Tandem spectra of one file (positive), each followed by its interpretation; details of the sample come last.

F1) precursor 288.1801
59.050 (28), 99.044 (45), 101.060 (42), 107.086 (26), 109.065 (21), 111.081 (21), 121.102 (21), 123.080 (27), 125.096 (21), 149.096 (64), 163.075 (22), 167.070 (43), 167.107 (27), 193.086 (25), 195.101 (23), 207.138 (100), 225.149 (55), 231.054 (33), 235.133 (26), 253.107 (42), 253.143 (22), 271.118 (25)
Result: Likely formula C14H22O5 ([M+NH4]+, ion C14H26NO5+). Estimated probability 0.97. Observed at 2.0 min.

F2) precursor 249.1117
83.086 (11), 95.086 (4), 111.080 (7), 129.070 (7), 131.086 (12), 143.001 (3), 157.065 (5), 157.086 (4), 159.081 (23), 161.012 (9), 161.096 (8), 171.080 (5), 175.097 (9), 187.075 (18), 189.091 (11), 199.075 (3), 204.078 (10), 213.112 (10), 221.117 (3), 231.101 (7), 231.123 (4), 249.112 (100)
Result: The ion is C14H17O4+. Estimated probability 1.00. Observed at 2.0 min.

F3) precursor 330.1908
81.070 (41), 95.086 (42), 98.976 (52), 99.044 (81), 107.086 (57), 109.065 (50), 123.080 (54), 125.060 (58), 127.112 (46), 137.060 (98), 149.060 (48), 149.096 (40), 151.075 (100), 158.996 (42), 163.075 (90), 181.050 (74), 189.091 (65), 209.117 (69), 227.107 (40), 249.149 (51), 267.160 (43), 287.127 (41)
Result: The ion is C16H28NO6+. Estimated probability 0.99. Observed at 2.0 min.

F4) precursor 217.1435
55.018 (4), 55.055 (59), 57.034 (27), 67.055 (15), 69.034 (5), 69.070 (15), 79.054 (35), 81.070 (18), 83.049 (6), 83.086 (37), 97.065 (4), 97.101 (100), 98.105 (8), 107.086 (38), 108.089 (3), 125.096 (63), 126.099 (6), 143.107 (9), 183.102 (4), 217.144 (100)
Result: The ion is C11H21O4+. Estimated probability 1.00. Observed at 2.0 min.

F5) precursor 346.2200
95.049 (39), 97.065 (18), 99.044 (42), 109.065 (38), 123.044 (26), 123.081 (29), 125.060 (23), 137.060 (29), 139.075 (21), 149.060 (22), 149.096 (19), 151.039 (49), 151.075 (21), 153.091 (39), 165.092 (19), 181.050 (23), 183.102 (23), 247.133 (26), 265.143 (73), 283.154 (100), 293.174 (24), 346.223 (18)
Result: Likely formula C17H28O6 ([M+NH4]+, ion C17H32NO6+). Estimated probability 0.93. Observed at 2.0 min.

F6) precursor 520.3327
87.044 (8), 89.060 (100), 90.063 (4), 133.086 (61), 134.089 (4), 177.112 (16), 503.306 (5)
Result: undecaethylene glycol, C22H46O12, [M+NH4]+, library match (level 2). SMILES OCCOCCOCCOCCOCCOCCOCCOCCOCCOCCOCCO. Class: Organic oxygen compounds > Organooxygen compounds. Observed at 2.0 min.

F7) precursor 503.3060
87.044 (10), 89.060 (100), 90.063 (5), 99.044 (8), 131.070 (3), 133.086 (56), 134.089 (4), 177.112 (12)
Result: Putatively undecaethylene glycol (C22H46O12, [M+H]+): OCCOCCOCCOCCOCCOCCOCCOCCOCCOCCOCCO. Belongs to Organic oxygen compounds / Organooxygen compounds. Observed at 2.0 min.

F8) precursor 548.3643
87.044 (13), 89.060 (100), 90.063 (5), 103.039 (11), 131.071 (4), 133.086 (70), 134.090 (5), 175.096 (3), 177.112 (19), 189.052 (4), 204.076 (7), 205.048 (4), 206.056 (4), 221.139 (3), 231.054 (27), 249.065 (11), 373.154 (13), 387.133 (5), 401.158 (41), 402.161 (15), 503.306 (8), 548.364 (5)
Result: Likely formula C24H50O12 ([M+NH4]+, ion C24H54NO12+). Class: Organooxygen compounds. Estimated probability 0.93. Observed at 2.0 min.

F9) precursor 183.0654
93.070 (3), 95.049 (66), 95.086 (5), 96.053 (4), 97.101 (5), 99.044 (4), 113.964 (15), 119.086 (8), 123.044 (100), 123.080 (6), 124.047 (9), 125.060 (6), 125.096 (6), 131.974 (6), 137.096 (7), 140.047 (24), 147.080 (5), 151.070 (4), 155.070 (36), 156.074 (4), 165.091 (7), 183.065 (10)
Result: Likely formula C9H10O4 ([M+H]+, ion C9H11O4+). Estimated probability 0.95. Observed at 2.0 min.
Candidates for C9H10O4 [M+H]+, with the chance of each: 0.28 Syringaldehyde, COc1cc(C=O)cc(OC)c1O | 0.03 5-hydroxy-2,4-dimethoxybenzaldehyde, COc1cc(OC)c(C=O)cc1O | 0.03 4-hydroxy-2,5-dimethoxybenzaldehyde, COc1cc(C=O)c(OC)cc1O | 0.66 not listed

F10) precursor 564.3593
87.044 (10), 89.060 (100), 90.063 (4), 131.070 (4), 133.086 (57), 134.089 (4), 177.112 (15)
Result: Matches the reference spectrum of dodecaethylene glycol. Formula C24H50O13, ion [M+NH4]+, structure OCCOCCOCCOCCOCCOCCOCCOCCOCCOCCOCCOCCO. (Organic oxygen compounds / Organooxygen compounds). Observed at 2.1 min.

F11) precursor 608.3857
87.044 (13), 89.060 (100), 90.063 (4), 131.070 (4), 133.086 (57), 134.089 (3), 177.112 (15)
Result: HO-PEG13-OH, C26H54O14, [M+NH4]+, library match (level 2). SMILES O(CCO)CCOCCOCCOCCOCCOCCOCCOCCOCCOCCOCCOCCO. Observed at 2.1 min.

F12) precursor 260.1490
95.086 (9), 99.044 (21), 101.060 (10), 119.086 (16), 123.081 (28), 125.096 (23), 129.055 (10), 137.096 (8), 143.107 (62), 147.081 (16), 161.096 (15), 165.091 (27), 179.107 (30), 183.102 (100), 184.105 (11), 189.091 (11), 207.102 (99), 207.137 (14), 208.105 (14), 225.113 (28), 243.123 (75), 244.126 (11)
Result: Likely formula C12H18O5 ([M+NH4]+, ion C12H22NO5+). Estimated probability 0.99. Observed at 2.1 min.

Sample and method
Organism: Homo sapiens
Acquired on: Q Exactive
Method: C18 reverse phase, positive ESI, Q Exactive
Material: arm skin swab
Time: day 1
Extract: ethanol-water (9:1)
